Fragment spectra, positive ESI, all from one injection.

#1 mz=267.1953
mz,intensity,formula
81.070,31,C6H9+ loss of C10H18O3
83.086,14,C6H11+ loss of C10H16O3
93.070,19,C7H9+ loss of C9H18O3
95.086,51,C7H11+ loss of C9H16O3
97.065,31,C6H9O+ loss of C10H18O2
105.070,15,C8H9+ loss of C8H18O3
107.086,40,C8H11+ loss of C8H16O3
109.065,76,C7H9O+ loss of C9H18O2
109.102,50,C8H13+ loss of C8H14O3
111.081,22,C7H11O+ loss of C9H16O2
113.060,19,C6H9O2+ loss of C10H18O
119.086,36,C9H11+ loss of C7H16O3
121.101,62,
123.081,100,
123.117,21,C9H15+ loss of C7H12O3
125.096,18,C8H13O+ loss of C8H14O2
133.101,41,
135.080,19,
135.117,18,
137.096,16,
139.075,15,C8H11O2+ loss of C8H16O
145.101,16,C11H13+ loss of C5H14O3
147.117,21,
149.096,16,C10H13O+ loss of C6H14O2
149.133,19,C11H17+ loss of C5H10O3
161.132,20,C12H17+ loss of C4H10O3
163.112,21,C11H15O+ loss of C5H12O2
169.086,86,C9H13O3+ loss of C7H14
173.132,24,
185.132,16,
189.127,23,
191.143,15,
209.117,16,
249.148,17,
249.185,38,C16H25O2+ loss of H2O
267.195,23,precursor
Assignment: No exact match. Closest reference: Walleminone, C=C1CC(O)C(O)C(C)C(=O)CC2C1CC2(C)C ([M+H]+ 253.1798), shifted by +14.0157 (+CH2). Formula C16H26O3, [M+H]+. The link is tentative. It comes off at 520 s.

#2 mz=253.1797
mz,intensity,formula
81.070,26,C6H9+ loss of C9H16O3
83.086,33,C6H11+ loss of C9H14O3
93.070,18,C7H9+ loss of C8H16O3
95.086,58,C7H11+ loss of C8H14O3
97.065,19,C6H9O+ loss of C9H16O2
99.081,16,C6H11O+ loss of C9H14O2
107.086,71,C8H11+ loss of C7H14O3
109.065,17,C7H9O+ loss of C8H16O2
109.101,100,C8H13+ loss of C7H12O3
111.081,34,C7H11O+ loss of C8H14O2
113.060,41,C6H9O2+ loss of C9H16O
115.076,27,C6H11O2+ loss of C9H14O
119.086,83,C9H11+ loss of C6H14O3
121.101,67,
123.081,40,
123.117,54,C9H15+ loss of C6H10O3
125.096,95,C8H13O+ loss of C7H12O2
133.101,52,
135.117,24,
137.096,95,
147.117,29,
149.132,33,C11H17+ loss of C4H8O3
155.107,72,C9H15O2+ loss of C6H10O
159.117,37,C12H15+ loss of C3H10O3
161.132,19,C12H17+ loss of C3H8O3
175.112,15,C12H15O+ loss of C3H10O2
175.148,65,C13H19+ loss of C2H6O3
177.127,57,C12H17O+ loss of C3H8O2
189.164,46,C14H21+ loss of CH2O2 + H2O
193.159,76,C13H21O+ loss of C2H4O2
195.138,21,C12H19O2+ loss of C3H6O
199.148,16,C15H19+ loss of 3 H2O
207.174,15,C14H23O+ loss of CH2O2
217.158,43,C15H21O+ loss of 2 H2O
235.169,67,C15H23O2+ loss of H2O
253.180,27,precursor
Assignment: Composition C15H25O3+; not identified further. It comes off at 520 s.

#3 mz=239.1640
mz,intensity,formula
81.071,29,C6H9+ loss of C8H14O3
83.086,19,C6H11+ loss of C8H12O3
85.065,18,C5H9O+ loss of C9H14O2
93.070,29,C7H9+ loss of C7H14O3
95.086,47,C7H11+ loss of C7H12O3
97.065,18,C6H9O+ loss of C8H14O2
105.070,21,C8H9+ loss of C6H14O3
107.086,39,C8H11+ loss of C6H12O3
109.065,23,C7H9O+ loss of C7H14O2
109.102,40,C8H13+ loss of C6H10O3
111.081,18,C7H11O+ loss of C7H12O2
113.060,21,C6H9O2+ loss of C8H14O
119.086,45,C9H11+ loss of C5H12O3
121.101,65,
123.081,100,
123.117,20,C9H15+ loss of C5H8O3
125.096,15,C8H13O+ loss of C6H10O2
133.101,36,
135.117,32,
137.096,25,
145.101,14,C11H13+ loss of C3H10O3
147.117,22,
159.117,14,C12H15+ loss of C2H8O3
161.096,14,C11H13O+ loss of C3H10O2
161.133,50,C12H17+ loss of C2H6O3
163.112,33,C11H15O+ loss of C3H8O2
175.148,40,C13H19+ loss of CH2O2 + H2O
179.107,17,C11H15O2+ loss of C3H8O
179.143,34,C12H19O+ loss of C2H4O2
181.122,14,C11H17O2+ loss of C3H6O
185.132,18,C14H17+ loss of 3 H2O
193.159,20,C13H21O+ loss of CH2O2
197.154,37,C12H21O2+ loss of C2H2O
203.143,32,C14H19O+ loss of 2 H2O
221.154,74,C14H21O2+ loss of H2O
239.164,86,precursor
Assignment: Composition C14H23O3+; not identified further. It comes off at 519 s.

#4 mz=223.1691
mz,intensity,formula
81.071,32,C6H9+ loss of C8H14O2
85.065,32,C5H9O+ loss of C9H14O
93.070,36,C7H9+ loss of C7H14O2
95.086,78,C7H11+ loss of C7H12O2
99.081,28,C6H11O+ loss of C8H12O
105.070,26,C8H9+ loss of C6H14O2
107.086,84,C8H11+ loss of C6H12O2
109.065,26,C7H9O+ loss of C7H14O
109.101,54,C8H13+ loss of C6H10O2
111.081,25,C7H11O+ loss of C7H12O
119.086,41,C9H11+ loss of C5H12O2
121.101,72,
123.081,57,
123.117,31,C9H15+ loss of C5H8O2
125.096,17,C8H13O+ loss of C6H10O
133.101,19,
135.080,18,C9H11O+ loss of C5H12O
135.117,30,
137.096,20,
145.101,42,C11H13+ loss of C3H10O2
147.117,84,
149.023,22,
149.096,31,C10H13O+ loss of C4H10O
149.132,32,C11H17+ loss of C3H6O2
159.117,29,C12H15+ loss of C2H8O2
161.132,24,C12H17+ loss of C2H6O2
163.112,61,C11H15O+ loss of C3H8O
163.148,68,C12H19+ loss of C2H4O2
165.091,24,C10H13O2+ loss of C4H10
165.127,75,C11H17O+ loss of C3H6O
177.128,26,C12H17O+ loss of C2H6O
177.164,21,C13H21+ loss of CH2O2
187.148,37,C14H19+ loss of 2 H2O
205.123,31,
205.159,57,C14H21O+ loss of H2O
223.169,100,precursor
Assignment: Composition C14H23O2+; not identified further. It comes off at 519 s.

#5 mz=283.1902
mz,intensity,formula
81.070,19,C6H9+
83.086,14,C6H11+
93.070,18,C7H9+ loss of C9H18O4
95.086,27,C7H11+ loss of C9H16O4
97.065,18,C6H9O+ loss of C10H18O3
107.086,24,C8H11+ loss of C8H16O4
109.065,18,C7H9O+ loss of C9H18O3
109.101,61,C8H13+ loss of C8H14O4
111.081,28,C7H11O+ loss of C9H16O3
113.060,11,C6H9O2+ loss of C10H18O2
119.086,15,C9H11+ loss of C7H16O4
121.101,23,
123.081,20,
123.117,16,C9H15+ loss of C7H12O4
125.096,16,C8H13O+ loss of C8H14O3
133.101,12,
135.117,21,
137.096,41,
139.075,10,C8H11O2+ loss of C8H16O2
145.101,9,C11H13+ loss of C5H14O4
147.117,12,
149.096,10,C10H13O+ loss of C6H14O3
151.112,38,C10H15O+ loss of C6H12O3
155.107,16,C9H15O2+ loss of C7H12O2
159.117,13,
161.132,13,C12H17+ loss of C4H10O4
173.133,9,C13H17+ loss of C3H10O4
185.132,12,C14H17+ loss of C2H10O4
201.164,14,C15H21+ loss of CH6O4
211.148,10,C16H19+ loss of H8O4
219.174,49,C15H23O+ loss of CH2O2 + H2O
229.159,22,C16H21O+ loss of 3 H2O
237.185,76,C15H25O2+ loss of CH2O2
247.169,76,C16H23O2+ loss of 2 H2O
265.180,100,C16H25O3+ loss of H2O
283.193,12,precursor
Assignment: Composition C16H27O4+; not identified further. It comes off at 518 s.

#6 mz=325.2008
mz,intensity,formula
81.070,13,C6H9+
93.070,11,C7H9+
95.086,15,C7H11+
97.065,15,C6H9O+
101.060,9,C5H9O2+
107.086,13,C8H11+
109.065,56,C7H9O+
109.101,19,C8H13+
111.044,9,C6H7O2+
111.081,8,C7H11O+
113.060,8,C6H9O2+
115.076,6,C6H11O2+
119.086,15,C9H11+
121.101,68,
123.081,100,
123.117,7,C9H15+
125.096,7,C8H13O+
133.101,9,
135.080,7,C9H11O+ loss of C9H18O4
135.117,6,
137.096,9,
139.075,9,C8H11O2+ loss of C10H18O3
139.112,23,C9H15O+ loss of C9H14O4
141.091,12,C8H13O2+ loss of C10H16O3
145.101,10,C11H13+ loss of C7H16O5
151.112,7,C10H15O+ loss of C8H14O4
159.117,9,C12H15+ loss of C6H14O5
161.132,10,C12H17+ loss of C6H12O5
163.112,32,C11H15O+ loss of C7H14O4
169.086,74,C9H13O3+ loss of C9H16O2
185.132,20,
203.143,15,C14H19O+ loss of C4H10O4
213.128,6,C15H17O+ loss of C3H12O4
267.159,47,C15H23O4+ loss of C3H6O
289.179,7,C18H25O3+ loss of 2 H2O
307.190,7,C18H27O4+ loss of H2O
Assignment: Composition C18H29O5+; not identified further. It comes off at 518 s.

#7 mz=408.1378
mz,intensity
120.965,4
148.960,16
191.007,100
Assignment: Unassigned. It comes off at 521 s.

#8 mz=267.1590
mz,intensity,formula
81.070,29,C6H9+ loss of C9H14O4
83.086,14,C6H11+ loss of C9H12O4
93.070,20,C7H9+ loss of C8H14O4
95.086,46,C7H11+ loss of C8H12O4
97.065,26,C6H9O+ loss of C9H14O3
107.086,40,C8H11+ loss of C7H12O4
109.065,77,C7H9O+ loss of C8H14O3
109.101,48,C8H13+ loss of C7H10O4
111.081,21,C7H11O+ loss of C8H12O3
113.060,19,C6H9O2+ loss of C9H14O2
119.086,35,C9H11+ loss of C6H12O4
121.101,60,
123.081,100,
123.117,21,C9H15+ loss of C6H8O4
125.096,17,C8H13O+ loss of C7H10O3
133.101,39,
135.080,17,C9H11O+ loss of C6H12O3
135.117,17,
137.096,16,
145.101,17,C11H13+ loss of C4H10O4
147.117,20,
149.096,16,C10H13O+ loss of C5H10O3
149.133,17,C11H17+ loss of C4H6O4
161.133,20,C12H17+ loss of C3H6O4
163.112,20,C11H15O+ loss of C4H8O3
169.086,95,C9H13O3+ loss of C6H10O
173.132,23,C13H17+ loss of C2H6O4
185.133,16,C14H17+ loss of CH6O4
189.127,24,C13H17O+ loss of C2H6O3
191.143,16,C13H19O+ loss of C2H4O3
203.143,15,C14H19O+ loss of CH2O2 + H2O
207.138,14,C13H19O2+ loss of C2H4O2
209.117,18,C12H17O3+ loss of C3H6O
249.148,18,C15H21O3+ loss of H2O
249.185,37,
267.159,36,precursor
Assignment: Composition C15H23O4+; not identified further. It comes off at 519 s.

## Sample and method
Source given for the study: environmental samples
Acquired on: Q Exactive
Sample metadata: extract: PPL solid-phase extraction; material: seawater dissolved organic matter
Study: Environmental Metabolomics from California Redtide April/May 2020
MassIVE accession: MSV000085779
